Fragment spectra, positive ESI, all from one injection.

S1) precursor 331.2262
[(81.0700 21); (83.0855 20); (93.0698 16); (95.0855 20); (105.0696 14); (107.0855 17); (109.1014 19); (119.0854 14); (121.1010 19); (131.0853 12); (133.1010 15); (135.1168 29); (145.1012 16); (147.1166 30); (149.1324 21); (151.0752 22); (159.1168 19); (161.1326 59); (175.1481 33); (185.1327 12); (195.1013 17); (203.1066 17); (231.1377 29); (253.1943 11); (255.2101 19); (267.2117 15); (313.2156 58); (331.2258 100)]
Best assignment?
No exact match. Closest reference: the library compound, CC(CC(=O)O)C1CCC2C3CC(O)C4CC(O)CCC4(C)C3CCC12C ([M+H-H2O]+ 361.2737), shifted by -30.0470 (-C2H6). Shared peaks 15, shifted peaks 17. Ion formula C21H31O3+. Treat the relationship as a lead only. Observed at 4.2 min.
Peak formulas, by exact mass: 95.0855 = C7H11+; 105.0696 = C8H9+; 107.0855 = C8H11+; 109.1014 = C8H13+; 119.0854 = C9H11+; 121.1010 = C9H13+; 131.0853 = C10H11+; 133.1010 = C10H13+ (C11H18O3 lost); 135.1168 = C10H15+ (C11H16O3 lost); 145.1012 = C11H13+ (C10H18O3 lost); 147.1166 = C11H15+ (C10H16O3 lost); 149.1324 = C11H17+ (C10H14O3 lost); 151.0752 = C9H11O2+ (C12H20O lost); 159.1168 = C12H15+ (C9H16O3 lost); 161.1326 = C12H17+ (C9H14O3 lost); 175.1481 = C13H19+ (C8H12O3 lost); 185.1327 = C14H17+ (C7H14O3 lost); 203.1066 = C13H15O2+ (C8H16O lost); 231.1377 = C15H19O2+ (C6H12O lost); 253.1943 = C19H25+ (C2H6O3 lost); 313.2156 = C21H29O2+ (H2O lost); 331.2258 = precursor

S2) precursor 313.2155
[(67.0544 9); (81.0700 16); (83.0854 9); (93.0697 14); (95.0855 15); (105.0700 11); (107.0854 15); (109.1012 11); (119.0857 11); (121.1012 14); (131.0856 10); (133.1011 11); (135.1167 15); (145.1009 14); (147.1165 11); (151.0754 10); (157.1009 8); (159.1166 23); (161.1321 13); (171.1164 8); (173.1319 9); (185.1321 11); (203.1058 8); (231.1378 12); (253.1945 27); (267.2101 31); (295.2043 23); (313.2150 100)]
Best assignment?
The ion is C21H29O2+. Observed at 4.2 min.
Peak formulas, by exact mass: 67.0544 = C5H7+; 81.0700 = C6H9+; 83.0854 = C6H11+; 93.0697 = C7H9+; 95.0855 = C7H11+; 105.0700 = C8H9+; 107.0854 = C8H11+; 109.1012 = C8H13+; 119.0857 = C9H11+ (C12H18O2 lost); 121.1012 = C9H13+ (C12H16O2 lost); 131.0856 = C10H11+ (C11H18O2 lost); 133.1011 = C10H13+ (C11H16O2 lost); 135.1167 = C10H15+ (C11H14O2 lost); 145.1009 = C11H13+ (C10H16O2 lost); 147.1165 = C11H15+ (C10H14O2 lost); 151.0754 = C9H11O2+ (C12H18 lost); 157.1009 = C12H13+ (C9H16O2 lost); 159.1166 = C12H15+ (C9H14O2 lost); 161.1321 = C12H17+ (C9H12O2 lost); 171.1164 = C13H15+ (C8H14O2 lost); 173.1319 = C13H17+ (C8H12O2 lost); 185.1321 = C14H17+ (C7H12O2 lost); 203.1058 = C13H15O2+ (C8H14 lost); 231.1378 = C15H19O2+ (C6H10 lost); 253.1945 = C19H25+ (C2H4O2 lost); 267.2101 = C20H27+ (CH2O2 lost); 295.2043 = C21H27O+ (H2O lost); 313.2150 = precursor

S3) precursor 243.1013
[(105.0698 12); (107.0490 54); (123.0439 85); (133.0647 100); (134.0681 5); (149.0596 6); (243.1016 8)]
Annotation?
[M+H]+, C15H14O3, Oc1ccc(C2COc3cc(O)ccc3C2)cc1, Equol [level 2]. Observed at 4.2 min.
Peak formulas, by exact mass: 105.0698 = C8H9+ (C7H6O3 lost); 107.0490 = C7H7O+ hydroxybenzyl; 123.0439 = C7H7O2+ (C8H8O lost); 133.0647 = C9H9O+ (C6H6O2 lost); 149.0596 = C9H9O2+ from *C1COc2cc(O)ccc2C1; 243.1016 = precursor

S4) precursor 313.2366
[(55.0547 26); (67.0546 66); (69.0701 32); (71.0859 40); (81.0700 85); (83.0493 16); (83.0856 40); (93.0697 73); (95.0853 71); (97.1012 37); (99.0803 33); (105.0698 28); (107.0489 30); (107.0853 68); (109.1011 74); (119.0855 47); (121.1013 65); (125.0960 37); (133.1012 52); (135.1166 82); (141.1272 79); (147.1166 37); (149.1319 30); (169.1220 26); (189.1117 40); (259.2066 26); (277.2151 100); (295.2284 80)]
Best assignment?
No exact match. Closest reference: FA 18:2;O ([M+H]+ 297.2424), shifted by +15.9949 (+O). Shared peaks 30, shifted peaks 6. Formula C18H32O4, [M+H]+. Probably an extra oxygen (hydroxylated or oxidized form); the site is not known. Treat the relationship as a lead only. Observed at 4.2 min.
Peak formulas, by exact mass: 55.0547 = C4H7+; 67.0546 = C5H7+; 69.0701 = C5H9+; 71.0859 = C5H11+; 81.0700 = C6H9+; 83.0493 = C5H7O+; 83.0856 = C6H11+; 93.0697 = C7H9+; 95.0853 = C7H11+; 97.1012 = C7H13+; 99.0803 = C6H11O+; 105.0698 = C8H9+; 107.0489 = C7H7O+; 107.0853 = C8H11+; 109.1011 = C8H13+; 119.0855 = C9H11+ (C9H22O4 lost); 121.1013 = C9H13+ (C9H20O4 lost); 125.0960 = C8H13O+ (C10H20O3 lost); 133.1012 = C10H13+ (C8H20O4 lost); 135.1166 = C10H15+ (C8H18O4 lost); 147.1166 = C11H15+ (C7H18O4 lost); 149.1319 = C11H17+ (C7H16O4 lost); 169.1220 = C10H17O2+ (C8H16O2 lost); 189.1117 = C9H17O4+ (C9H16 lost); 259.2066 = C18H27O+ (3 H2O lost); 277.2151 = C18H29O2+ (2 H2O lost)

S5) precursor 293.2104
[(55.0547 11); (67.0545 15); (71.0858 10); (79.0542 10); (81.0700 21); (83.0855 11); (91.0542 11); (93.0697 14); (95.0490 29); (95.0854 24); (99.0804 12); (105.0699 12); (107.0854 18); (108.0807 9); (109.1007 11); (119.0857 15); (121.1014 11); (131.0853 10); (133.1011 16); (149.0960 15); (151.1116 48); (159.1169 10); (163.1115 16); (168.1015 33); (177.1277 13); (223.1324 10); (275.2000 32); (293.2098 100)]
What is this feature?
The ion is C18H29O3+. Class: Fatty Acyls. Observed at 4.2 min.
Peak formulas, by exact mass: 55.0547 = C4H7+; 67.0545 = C5H7+; 71.0858 = C5H11+; 79.0542 = C6H7+; 81.0700 = C6H9+; 83.0855 = C6H11+; 91.0542 = C7H7+; 93.0697 = C7H9+; 95.0490 = C6H7O+ (C12H22O2 lost); 95.0854 = C7H11+ (C11H18O3 lost); 99.0804 = C6H11O+ (C12H18O2 lost); 105.0699 = C8H9+ (C10H20O3 lost); 107.0854 = C8H11+ (C10H18O3 lost); 109.1007 = C8H13+ (C10H16O3 lost); 119.0857 = C9H11+ (C9H18O3 lost); 121.1014 = C9H13+ (C9H16O3 lost); 131.0853 = C10H11+ (C8H18O3 lost); 133.1011 = C10H13+ (C8H16O3 lost); 149.0960 = C10H13O+ (C8H16O2 lost); 151.1116 = C10H15O+ (C8H14O2 lost); 159.1169 = C12H15+ (C6H14O3 lost); 163.1115 = C11H15O+ (C7H14O2 lost); 177.1277 = C12H17O+ (C6H12O2 lost); 223.1324 = C13H19O3+ (C5H10 lost); 275.2000 = C18H27O2+ (H2O lost); 293.2098 = precursor

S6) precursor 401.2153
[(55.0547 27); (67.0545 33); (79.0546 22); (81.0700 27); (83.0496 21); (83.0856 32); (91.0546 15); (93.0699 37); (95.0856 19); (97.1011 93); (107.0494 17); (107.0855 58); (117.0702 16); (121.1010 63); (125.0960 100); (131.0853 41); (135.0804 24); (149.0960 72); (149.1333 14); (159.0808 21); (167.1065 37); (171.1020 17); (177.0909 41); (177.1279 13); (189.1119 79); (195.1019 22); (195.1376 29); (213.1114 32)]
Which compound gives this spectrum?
Ion C20H33O8+, likely [M+H]+ of C20H32O8; structure open. Observed at 4.3 min.
Peak formulas, by exact mass: 55.0547 = C4H7+; 67.0545 = C5H7+; 79.0546 = C6H7+; 81.0700 = C6H9+; 83.0496 = C5H7O+; 83.0856 = C6H11+; 91.0546 = C7H7+; 93.0699 = C7H9+; 95.0856 = C7H11+; 97.1011 = C7H13+; 107.0494 = C7H7O+; 107.0855 = C8H11+; 117.0702 = C9H9+; 121.1010 = C9H13+; 125.0960 = C8H13O+; 131.0853 = C10H11+; 135.0804 = C9H11O+; 149.0960 = C10H13O+; 149.1333 = C11H17+; 159.0808 = C11H11O+; 167.1065 = C10H15O2+; 171.1020 = C9H15O3+; 177.0909 = C11H13O2+; 177.1279 = C12H17O+; 189.1119 = C9H17O4+; 195.1019 = C11H15O3+; 195.1376 = C12H19O2+; 213.1114 = C11H17O4+ (C9H16O4 lost)

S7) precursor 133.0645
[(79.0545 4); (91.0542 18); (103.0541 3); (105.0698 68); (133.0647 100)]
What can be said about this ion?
The ion is C9H9O+. Observed at 4.3 min.
Peak formulas, by exact mass: 79.0545 = C6H7+ (C3H2O lost); 91.0542 = C7H7+ (C2H2O lost); 103.0541 = C8H7+ (CH2O lost); 105.0698 = C8H9+ (CO lost); 133.0647 = precursor

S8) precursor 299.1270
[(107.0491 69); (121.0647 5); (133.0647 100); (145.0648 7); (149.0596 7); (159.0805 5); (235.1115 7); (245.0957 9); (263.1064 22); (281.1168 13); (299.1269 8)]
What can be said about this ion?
[M+H]+, C18H18O4, C1(Cc2cccc(O)c2)C(=O)OCC1Cc1cccc(O)c1, Enterolactone [level 2]. Belongs to Lignans, neolignans and related compounds > Furanoid lignans. Observed at 4.3 min.
Peak formulas, by exact mass: 107.0491 = C7H7O+ from *Cc1cccc(O)c1; 121.0647 = C8H9O+ (C10H10O3 lost); 133.0647 = C9H9O+ (C9H10O3 lost); 145.0648 = C10H9O+ (C8H10O3 lost); 149.0596 = C9H9O2+ (C9H10O2 lost); 159.0805 = C11H11O+ (C7H8O3 lost); 235.1115 = C17H15O+ (CH2O2 + H2O lost); 245.0957 = C18H13O+ (3 H2O lost); 263.1064 = C18H15O2+ (2 H2O lost); 281.1168 = C18H17O3+ (H2O lost); 299.1269 = precursor

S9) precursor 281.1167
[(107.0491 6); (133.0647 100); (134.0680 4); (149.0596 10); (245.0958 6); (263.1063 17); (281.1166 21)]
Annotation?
The ion is C18H17O3+. Class: Furanoid lignans. Observed at 4.3 min.
Chance of each structure for C18H18O4 [M+H-H2O]+: Enterolactone, O=C1OCC(Cc2cccc(O)c2)C1Cc1cccc(O)c1: 0.30; not listed: 0.70
Peak formulas, by exact mass: 107.0491 = C7H7O+ (C11H10O2 lost); 133.0647 = C9H9O+ (C9H8O2 lost); 149.0596 = C9H9O2+ (C9H8O lost); 245.0958 = C18H13O+ (2 H2O lost); 263.1063 = C18H15O2+ (H2O lost); 281.1166 = precursor

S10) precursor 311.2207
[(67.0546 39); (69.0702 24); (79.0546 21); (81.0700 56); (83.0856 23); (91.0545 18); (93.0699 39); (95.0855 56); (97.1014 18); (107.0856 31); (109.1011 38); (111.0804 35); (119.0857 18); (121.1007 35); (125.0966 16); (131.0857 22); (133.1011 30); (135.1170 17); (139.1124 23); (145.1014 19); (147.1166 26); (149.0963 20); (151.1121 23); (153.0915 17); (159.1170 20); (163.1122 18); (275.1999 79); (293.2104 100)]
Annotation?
The ion is C18H31O4+. Observed at 4.3 min.
Peak formulas, by exact mass: 67.0546 = C5H7+; 69.0702 = C5H9+; 79.0546 = C6H7+; 81.0700 = C6H9+; 83.0856 = C6H11+; 91.0545 = C7H7+; 93.0699 = C7H9+; 95.0855 = C7H11+; 97.1014 = C7H13+; 107.0856 = C8H11+; 109.1011 = C8H13+; 111.0804 = C7H11O+; 119.0857 = C9H11+ (C9H20O4 lost); 121.1007 = C9H13+ (C9H18O4 lost); 125.0966 = C8H13O+ (C10H18O3 lost); 131.0857 = C10H11+ (C8H20O4 lost); 133.1011 = C10H13+ (C8H18O4 lost); 135.1170 = C10H15+ (C8H16O4 lost); 139.1124 = C9H15O+ (C9H16O3 lost); 145.1014 = C11H13+ (C7H18O4 lost); 147.1166 = C11H15+ (C7H16O4 lost); 149.0963 = C10H13O+ (C8H18O3 lost); 151.1121 = C10H15O+ (C8H16O3 lost); 153.0915 = C9H13O2+ (C9H18O2 lost); 159.1170 = C12H15+ (C6H16O4 lost); 163.1122 = C11H15O+ (C7H16O3 lost); 275.1999 = C18H27O2+ (2 H2O lost); 293.2104 = C18H29O3+ (H2O lost)

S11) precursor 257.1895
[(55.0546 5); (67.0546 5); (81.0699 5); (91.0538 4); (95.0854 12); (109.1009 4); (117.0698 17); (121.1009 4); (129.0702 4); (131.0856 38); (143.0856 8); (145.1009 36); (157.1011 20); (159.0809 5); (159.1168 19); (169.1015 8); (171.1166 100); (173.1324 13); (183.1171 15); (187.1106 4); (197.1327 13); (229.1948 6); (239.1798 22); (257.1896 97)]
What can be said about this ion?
The ion is C18H25O+. Observed at 4.3 min.
Peak formulas, by exact mass: 55.0546 = C4H7+; 67.0546 = C5H7+ (C13H18O lost); 81.0699 = C6H9+ (C12H16O lost); 91.0538 = C7H7+ (C11H18O lost); 95.0854 = C7H11+ (C11H14O lost); 109.1009 = C8H13+ (C10H12O lost); 117.0698 = C9H9+ (C9H16O lost); 121.1009 = C9H13+ (C9H12O lost); 129.0702 = C10H9+ (C8H16O lost); 131.0856 = C10H11+ (C8H14O lost); 143.0856 = C11H11+ (C7H14O lost); 145.1009 = C11H13+ (C7H12O lost); 157.1011 = C12H13+ (C6H12O lost); 159.0809 = C11H11O+ (C7H14 lost); 159.1168 = C12H15+ (C6H10O lost); 169.1015 = C13H13+ (C5H12O lost); 171.1166 = C13H15+ (C5H10O lost); 173.1324 = C13H17+ (C5H8O lost); 183.1171 = C14H15+ (C4H10O lost); 197.1327 = C15H17+ (C3H8O lost); 229.1948 = C17H25+ (CO lost); 239.1798 = C18H23+ (H2O lost); 257.1896 = precursor

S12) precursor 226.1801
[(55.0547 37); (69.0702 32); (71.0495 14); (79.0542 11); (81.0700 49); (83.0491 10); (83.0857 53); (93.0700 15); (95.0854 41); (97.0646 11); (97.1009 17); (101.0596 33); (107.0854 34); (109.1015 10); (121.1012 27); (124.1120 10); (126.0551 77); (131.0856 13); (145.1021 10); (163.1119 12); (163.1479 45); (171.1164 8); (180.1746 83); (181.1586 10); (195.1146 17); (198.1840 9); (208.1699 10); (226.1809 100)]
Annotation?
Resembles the [M+H-H2O]+ spectrum of FA 13:1;O2 (m/z 227.1642); the precursor differs by +HN -O. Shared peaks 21, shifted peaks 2. Ion formula C13H24NO2+. The formula is firmer than the structure. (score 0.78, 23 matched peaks). Observed at 4.4 min.
Peak formulas, by exact mass: 55.0547 = C4H7+ (C9H17NO2 lost); 69.0702 = C5H9+ (C8H15NO2 lost); 71.0495 = C4H7O+ (C9H17NO lost); 79.0542 = C6H7+ (C7H17NO2 lost); 81.0700 = C6H9+ (C7H15NO2 lost); 83.0491 = C5H7O+ (C8H17NO lost); 83.0857 = C6H11+ (C7H13NO2 lost); 93.0700 = C7H9+ (C6H15NO2 lost); 95.0854 = C7H11+ (C6H13NO2 lost); 97.0646 = C6H9O+ (C7H15NO lost); 97.1009 = C7H13+ (C6H11NO2 lost); 101.0596 = C5H9O2+ (C8H15N lost); 107.0854 = C8H11+ (C5H13NO2 lost); 109.1015 = C8H13+ (C5H11NO2 lost); 121.1012 = C9H13+ (C4H11NO2 lost); 124.1120 = C8H14N+ (C5H10O2 lost); 163.1479 = C12H19+ (CH5NO2 lost); 180.1746 = C12H22N+ (CH2O2 lost); 181.1586 = C12H21O+ (CH3NO lost); 226.1809 = precursor

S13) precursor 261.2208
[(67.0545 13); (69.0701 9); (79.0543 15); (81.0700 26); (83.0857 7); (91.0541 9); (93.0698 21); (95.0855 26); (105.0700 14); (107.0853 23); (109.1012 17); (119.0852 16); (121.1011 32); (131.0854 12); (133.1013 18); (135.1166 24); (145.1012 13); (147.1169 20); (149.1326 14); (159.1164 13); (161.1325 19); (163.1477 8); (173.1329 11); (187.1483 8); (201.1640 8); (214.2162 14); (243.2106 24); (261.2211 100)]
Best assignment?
The ion is C18H29O+. Observed at 4.4 min.
Peak formulas, by exact mass: 67.0545 = C5H7+ (C13H22O lost); 69.0701 = C5H9+ (C13H20O lost); 79.0543 = C6H7+ (C12H22O lost); 81.0700 = C6H9+ (C12H20O lost); 83.0857 = C6H11+ (C12H18O lost); 91.0541 = C7H7+ (C11H22O lost); 93.0698 = C7H9+ (C11H20O lost); 95.0855 = C7H11+ (C11H18O lost); 105.0700 = C8H9+ (C10H20O lost); 107.0853 = C8H11+ (C10H18O lost); 109.1012 = C8H13+ (C10H16O lost); 119.0852 = C9H11+ (C9H18O lost); 121.1011 = C9H13+ (C9H16O lost); 131.0854 = C10H11+ (C8H18O lost); 133.1013 = C10H13+ (C8H16O lost); 135.1166 = C10H15+ (C8H14O lost); 145.1012 = C11H13+ (C7H16O lost); 147.1169 = C11H15+ (C7H14O lost); 149.1326 = C11H17+ (C7H12O lost); 159.1164 = C12H15+ (C6H14O lost); 161.1325 = C12H17+ (C6H12O lost); 163.1477 = C12H19+ (C6H10O lost); 173.1329 = C13H17+ (C5H12O lost); 187.1483 = C14H19+ (C4H10O lost); 201.1640 = C15H21+ (C3H8O lost); 243.2106 = C18H27+ (H2O lost); 261.2211 = precursor

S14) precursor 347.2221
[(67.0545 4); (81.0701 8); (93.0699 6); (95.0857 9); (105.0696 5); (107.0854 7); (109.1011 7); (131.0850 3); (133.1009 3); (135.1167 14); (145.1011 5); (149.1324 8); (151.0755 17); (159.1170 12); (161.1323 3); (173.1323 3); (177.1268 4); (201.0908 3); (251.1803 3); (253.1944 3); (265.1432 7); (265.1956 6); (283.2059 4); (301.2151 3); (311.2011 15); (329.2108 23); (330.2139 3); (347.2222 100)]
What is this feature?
Ion C21H31O4+, likely [M+H]+ of C21H30O4; structure open. Observed at 4.4 min.
Chance of each structure for C21H30O4 [M+H]+: CC(=O)C12OC1CC1C3CCC4CC(O)CCC4(C)C3C(=O)CC12C: 0.12; CC12CC(=O)C3C(CCC4CC(O)CCC43C)C1CC=C2C(=O)CO (in silico): 0.05; CC12CCC3C(CCC4CCCCC43C)C1=CC(=O)C2C(=O)C(O)O: 0.04; CC12CC(=O)C3C(CCC4CC(O)CCC43C)C1CC=C2CC(=O)O: 0.03; not listed: 0.76
Peak formulas, by exact mass: 67.0545 = C5H7+; 81.0701 = C6H9+; 93.0699 = C7H9+; 95.0857 = C7H11+; 105.0696 = C8H9+; 107.0854 = C8H11+; 109.1011 = C8H13+; 131.0850 = C10H11+; 133.1009 = C10H13+; 135.1167 = C10H15+; 145.1011 = C11H13+; 149.1324 = C11H17+ (C10H14O4 lost); 151.0755 = C9H11O2+ (C12H20O2 lost); 159.1170 = C12H15+ (C9H16O4 lost); 161.1323 = C12H17+ (C9H14O4 lost); 173.1323 = C13H17+ (C8H14O4 lost); 177.1268 = C12H17O+ (C9H14O3 lost); 201.0908 = C13H13O2+ (C8H18O2 lost); 251.1803 = C19H23+ (C2H8O4 lost); 253.1944 = C19H25+ (C2H6O4 lost); 265.1432 = C15H21O4+ (C6H10 lost); 265.1956 = C20H25+ (CH6O4 lost); 283.2059 = C20H27O+ (CH2O2 + H2O lost); 301.2151 = C20H29O2+ (CH2O2 lost); 311.2011 = C21H27O2+ (2 H2O lost); 329.2108 = C21H29O3+ (H2O lost); 347.2222 = precursor

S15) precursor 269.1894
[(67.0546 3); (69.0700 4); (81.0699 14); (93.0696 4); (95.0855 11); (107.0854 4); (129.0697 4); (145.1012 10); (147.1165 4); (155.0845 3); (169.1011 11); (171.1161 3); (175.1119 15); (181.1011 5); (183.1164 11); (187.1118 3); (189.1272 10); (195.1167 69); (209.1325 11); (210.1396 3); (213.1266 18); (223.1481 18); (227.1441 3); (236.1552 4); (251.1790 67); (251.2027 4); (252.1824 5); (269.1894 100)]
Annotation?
The ion is C19H25O+. Observed at 4.4 min.
Peak formulas, by exact mass: 67.0546 = C5H7+; 69.0700 = C5H9+; 81.0699 = C6H9+ (C13H16O lost); 93.0696 = C7H9+ (C12H16O lost); 95.0855 = C7H11+ (C12H14O lost); 107.0854 = C8H11+ (C11H14O lost); 129.0697 = C10H9+ (C9H16O lost); 145.1012 = C11H13+ (C8H12O lost); 147.1165 = C11H15+ (C8H10O lost); 155.0845 = C12H11+ (C7H14O lost); 169.1011 = C13H13+ (C6H12O lost); 171.1161 = C13H15+ (C6H10O lost); 175.1119 = C12H15O+ (C7H10 lost); 181.1011 = C14H13+ (C5H12O lost); 183.1164 = C14H15+ (C5H10O lost); 187.1118 = C13H15O+ (C6H10 lost); 189.1272 = C13H17O+ (C6H8 lost); 195.1167 = C15H15+ (C4H10O lost); 209.1325 = C16H17+ (C3H8O lost); 213.1266 = C15H17O+ (C4H8 lost); 223.1481 = C17H19+ (C2H6O lost); 251.1790 = C19H23+ (H2O lost); 269.1894 = precursor

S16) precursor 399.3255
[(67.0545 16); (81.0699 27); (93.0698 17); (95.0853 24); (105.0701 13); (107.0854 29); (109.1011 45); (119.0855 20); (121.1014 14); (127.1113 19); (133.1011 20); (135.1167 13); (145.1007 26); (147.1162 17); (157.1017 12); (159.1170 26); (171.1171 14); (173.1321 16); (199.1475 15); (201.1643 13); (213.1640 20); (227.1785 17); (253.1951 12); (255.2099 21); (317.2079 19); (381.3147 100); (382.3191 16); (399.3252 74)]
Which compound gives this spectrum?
The ion is C27H43O2+. Class: Steroids and steroid derivatives. Observed at 4.4 min.
Peak formulas, by exact mass: 67.0545 = C5H7+; 81.0699 = C6H9+; 93.0698 = C7H9+; 95.0853 = C7H11+; 105.0701 = C8H9+; 107.0854 = C8H11+; 109.1011 = C8H13+; 119.0855 = C9H11+; 121.1014 = C9H13+; 127.1113 = C8H15O+; 133.1011 = C10H13+; 135.1167 = C10H15+; 145.1007 = C11H13+; 147.1162 = C11H15+; 157.1017 = C12H13+; 159.1170 = C12H15+; 171.1171 = C13H15+; 173.1321 = C13H17+; 199.1475 = C15H19+; 201.1643 = C15H21+ (C12H22O2 lost); 213.1640 = C16H21+ (C11H22O2 lost); 227.1785 = C17H23+ (C10H20O2 lost); 253.1951 = C19H25+ (C8H18O2 lost); 255.2099 = C19H27+ (C8H16O2 lost); 381.3147 = C27H41O+ (H2O lost); 399.3252 = precursor

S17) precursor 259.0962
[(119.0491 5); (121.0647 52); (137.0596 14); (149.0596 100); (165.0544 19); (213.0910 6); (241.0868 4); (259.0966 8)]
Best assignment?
The ion is C15H15O4+. Class: Stilbenes. Observed at 4.4 min.
Peak formulas, by exact mass: 119.0491 = C8H7O+ (C7H8O3 lost); 121.0647 = C8H9O+ (C7H6O3 lost); 137.0596 = C8H9O2+ (C7H6O2 lost); 149.0596 = C9H9O2+ (C6H6O2 lost); 165.0544 = C9H9O3+ (C6H6O lost); 213.0910 = C14H13O2+ (CH2O2 lost); 241.0868 = C15H13O3+ (H2O lost); 259.0966 = precursor

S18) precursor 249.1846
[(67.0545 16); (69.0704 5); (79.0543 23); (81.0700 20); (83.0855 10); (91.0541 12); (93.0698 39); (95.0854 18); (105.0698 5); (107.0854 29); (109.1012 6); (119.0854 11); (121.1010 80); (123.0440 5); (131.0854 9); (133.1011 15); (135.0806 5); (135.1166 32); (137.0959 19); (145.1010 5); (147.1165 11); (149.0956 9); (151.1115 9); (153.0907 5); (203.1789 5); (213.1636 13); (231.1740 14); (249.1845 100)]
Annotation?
The ion is C16H25O2+. Observed at 4.5 min.
Peak formulas, by exact mass: 67.0545 = C5H7+ (C11H18O2 lost); 69.0704 = C5H9+ (C11H16O2 lost); 79.0543 = C6H7+ (C10H18O2 lost); 81.0700 = C6H9+ (C10H16O2 lost); 83.0855 = C6H11+ (C10H14O2 lost); 91.0541 = C7H7+ (C9H18O2 lost); 93.0698 = C7H9+ (C9H16O2 lost); 95.0854 = C7H11+ (C9H14O2 lost); 105.0698 = C8H9+ (C8H16O2 lost); 107.0854 = C8H11+ (C8H14O2 lost); 109.1012 = C8H13+ (C8H12O2 lost); 119.0854 = C9H11+ (C7H14O2 lost); 121.1010 = C9H13+ (C7H12O2 lost); 123.0440 = C7H7O2+ (C9H18 lost); 131.0854 = C10H11+ (C6H14O2 lost); 133.1011 = C10H13+ (C6H12O2 lost); 135.0806 = C9H11O+ (C7H14O lost); 135.1166 = C10H15+ (C6H10O2 lost); 137.0959 = C9H13O+ (C7H12O lost); 145.1010 = C11H13+ (C5H12O2 lost); 147.1165 = C11H15+ (C5H10O2 lost); 149.0956 = C10H13O+ (C6H12O lost); 151.1115 = C10H15O+ (C6H10O lost); 153.0907 = C9H13O2+ (C7H12 lost); 203.1789 = C15H23+ (CH2O2 lost); 213.1636 = C16H21+ (2 H2O lost); 231.1740 = C16H23O+ (H2O lost); 249.1845 = precursor

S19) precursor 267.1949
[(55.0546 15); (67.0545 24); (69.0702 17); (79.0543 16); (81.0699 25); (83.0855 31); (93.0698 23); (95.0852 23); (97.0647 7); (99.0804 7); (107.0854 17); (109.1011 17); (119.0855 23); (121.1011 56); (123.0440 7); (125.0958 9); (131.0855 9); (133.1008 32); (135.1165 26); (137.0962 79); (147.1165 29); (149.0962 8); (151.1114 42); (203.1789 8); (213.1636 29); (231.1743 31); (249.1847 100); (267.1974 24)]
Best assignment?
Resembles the [M+H-2H2O]+ spectrum of FA 18:2;O3 (m/z 293.2111); the precursor differs by -C2H2. (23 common, 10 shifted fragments) That gives C16H27O3+. Treat the relationship as a lead only. Observed at 4.5 min.
Peak formulas, by exact mass: 55.0546 = C4H7+; 67.0545 = C5H7+; 69.0702 = C5H9+ (C11H18O3 lost); 79.0543 = C6H7+ (C10H20O3 lost); 81.0699 = C6H9+ (C10H18O3 lost); 83.0855 = C6H11+ (C10H16O3 lost); 93.0698 = C7H9+ (C9H18O3 lost); 95.0852 = C7H11+ (C9H16O3 lost); 97.0647 = C6H9O+ (C10H18O2 lost); 99.0804 = C6H11O+ (C10H16O2 lost); 107.0854 = C8H11+ (C8H16O3 lost); 109.1011 = C8H13+ (C8H14O3 lost); 119.0855 = C9H11+ (C7H16O3 lost); 121.1011 = C9H13+ (C7H14O3 lost); 125.0958 = C8H13O+ (C8H14O2 lost); 131.0855 = C10H11+ (C6H16O3 lost); 133.1008 = C10H13+ (C6H14O3 lost); 135.1165 = C10H15+ (C6H12O3 lost); 137.0962 = C9H13O+ (C7H14O2 lost); 147.1165 = C11H15+ (C5H12O3 lost); 149.0962 = C10H13O+ (C6H14O2 lost); 151.1114 = C10H15O+ (C6H12O2 lost); 203.1789 = C15H23+ (CH2O2 + H2O lost); 213.1636 = C16H21+ (3 H2O lost); 231.1743 = C16H23O+ (2 H2O lost); 249.1847 = C16H25O2+ (H2O lost); 267.1974 = precursor

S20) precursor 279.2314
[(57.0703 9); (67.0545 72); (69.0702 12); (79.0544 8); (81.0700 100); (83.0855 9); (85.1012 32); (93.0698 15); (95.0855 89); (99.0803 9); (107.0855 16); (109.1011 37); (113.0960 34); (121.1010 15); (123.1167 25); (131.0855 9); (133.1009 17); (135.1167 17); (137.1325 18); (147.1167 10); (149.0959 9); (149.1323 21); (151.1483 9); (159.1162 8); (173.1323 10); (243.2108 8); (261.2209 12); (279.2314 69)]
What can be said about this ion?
The ion is C18H31O2+. Class: Fatty Acyls. Observed at 4.5 min.
Peak formulas, by exact mass: 57.0703 = C4H9+; 67.0545 = C5H7+; 69.0702 = C5H9+; 79.0544 = C6H7+; 81.0700 = C6H9+ (C12H22O2 lost); 83.0855 = C6H11+ (C12H20O2 lost); 85.1012 = C6H13+ (C12H18O2 lost); 93.0698 = C7H9+ (C11H22O2 lost); 95.0855 = C7H11+ (C11H20O2 lost); 99.0803 = C6H11O+ (C12H20O lost); 107.0855 = C8H11+ (C10H20O2 lost); 109.1011 = C8H13+ (C10H18O2 lost); 113.0960 = C7H13O+ (C11H18O lost); 121.1010 = C9H13+ (C9H18O2 lost); 123.1167 = C9H15+ (C9H16O2 lost); 131.0855 = C10H11+ (C8H20O2 lost); 133.1009 = C10H13+ (C8H18O2 lost); 135.1167 = C10H15+ (C8H16O2 lost); 137.1325 = C10H17+ (C8H14O2 lost); 147.1167 = C11H15+ (C7H16O2 lost); 149.0959 = C10H13O+ (C8H18O lost); 149.1323 = C11H17+ (C7H14O2 lost); 151.1483 = C11H19+ (C7H12O2 lost); 243.2108 = C18H27+ (2 H2O lost); 261.2209 = C18H29O+ (H2O lost); 279.2314 = precursor

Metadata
Species: Mus musculus
MS platform: Q Exactive
Time: surgery
Extract: methanol-water (1:1)
Strain: C57BL/6N
Treatment: BBS (control)
Material: stool
Latitude and longitude as deposited: 42.06 N, 87.67 W
Method: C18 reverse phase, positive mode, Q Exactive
Sleep: sleep deprivation
Dataset: ONR Primary - Stool
Keywords: sleep, GNPS, ONR, Stool, Metabolomics
